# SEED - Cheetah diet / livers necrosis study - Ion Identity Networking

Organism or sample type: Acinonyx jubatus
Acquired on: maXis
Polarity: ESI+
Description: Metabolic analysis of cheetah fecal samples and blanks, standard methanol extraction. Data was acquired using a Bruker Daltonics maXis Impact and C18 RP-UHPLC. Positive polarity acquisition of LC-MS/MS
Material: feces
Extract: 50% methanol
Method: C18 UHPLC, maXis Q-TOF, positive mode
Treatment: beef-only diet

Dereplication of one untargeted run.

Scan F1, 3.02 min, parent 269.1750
93.070 (40, C7H9+ (loss of C8H16O4)), 95.085 (54, C7H11+ (loss of C8H14O4)), 105.069 (67, C8H9+ (loss of C7H16O4)), 107.086 (93, C8H11+ (loss of C7H14O4)), 109.101 (43, C8H13+ (loss of C7H12O4)), 119.086 (59, C9H11+ (loss of C6H14O4)), 121.101 (43, C9H13+ (loss of C6H12O4)), 131.087 (34), 133.101 (100, C10H13+ (loss of C5H12O4)), 135.081 (60, C9H11O+ (loss of C6H14O3)), 145.102 (43), 147.116 (74, C11H15+ (loss of C4H10O4)), 149.096 (34, C10H13O+ (loss of C5H12O3)), 159.117 (42, C12H15+ (loss of C3H10O4)), 173.133 (56, C13H17+ (loss of C2H8O4)), 175.111 (35, C12H15O+ (loss of C3H10O3)), 179.107 (74, C11H15O2+ (loss of C4H10O2)), 191.143 (39, C13H19O+ (loss of C2H6O3))
Result: Ion formula C15H25O4+; adduct and structure open. Likely class: Prenol lipids. (p = 1.00).
Candidates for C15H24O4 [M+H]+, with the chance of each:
6% Deoxydihydro-artemisinin, CC1CCC2C(C)C(O)OC3OC4(C)CCC1C32O4
4% CC1CCC2C(C)COC3OC4(C)CCC1C32OO4
90% other

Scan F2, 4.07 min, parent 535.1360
255.065 (13, C15H11O4+), 277.047 (100, C15H10NaO4+), 278.051 (48), 279.056 (10), 282.025 (14), 295.061 (3)
Result: C30H24NaO8+; most likely C30H24O8 as [M+Na]+. No structure assigned. Likely class: Anthracenes. (p = 0.92)

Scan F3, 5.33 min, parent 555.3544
109.104 (7), 163.150 (8), 221.162 (6), 246.078 (9), 323.095 (6), 339.272 (9), 357.280 (100, C24H37O2+ (loss of C6H14O7)), 358.281 (19), 395.226 (18), 396.222 (12), 413.234 (24), 414.247 (11), 447.239 (7), 448.244 (8), 511.198 (8), 512.205 (9), 513.215 (8), 520.305 (7)
Result: C30H51O9+; most likely C30H50O9 as [M+H]+. No structure assigned. (p = 0.90).
Candidates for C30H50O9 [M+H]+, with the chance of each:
23% CC(CCC(=O)O)C1CCC2C3CCC4CC(OC5OC(CO)C(O)C(O)C5O)CCC4(C)C3CC(O)C12C
16% chenodeoxycholic acid-3-O-glucoside, CC(CCC(=O)O)C1CCC2C3C(O)CC4CC(OC5OC(CO)C(O)C(O)C5O)CCC4(C)C3CCC12C
10% CC(CCC(=O)O)C1CCC2C3CC(OC4OC(CO)C(O)C(O)C4O)C4CC(O)CCC4(C)C3CCC12C
51% other

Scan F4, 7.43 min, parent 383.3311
95.084 (22), 107.085 (36, C8H11+), 121.101 (17, C9H13+), 131.088 (14), 135.117 (24, C10H15+), 149.132 (25, C11H17+), 159.116 (15), 161.132 (28, C12H17+), 163.149 (100, C12H19+), 175.149 (53, C13H19+), 177.164 (30, C13H21+), 189.164 (22, C14H21+ (loss of C13H22O)), 201.164 (22, C15H21+ (loss of C12H22O)), 203.180 (16, C15H23+ (loss of C12H20O)), 215.181 (27), 325.293 (15), 365.322 (19, C27H41+ (loss of H2O)), 383.332 (15, C27H43O+ precursor)
Result: Ion formula C27H43O+; adduct and structure open. Likely class: Steroids and steroid derivatives. (p = 1.00)
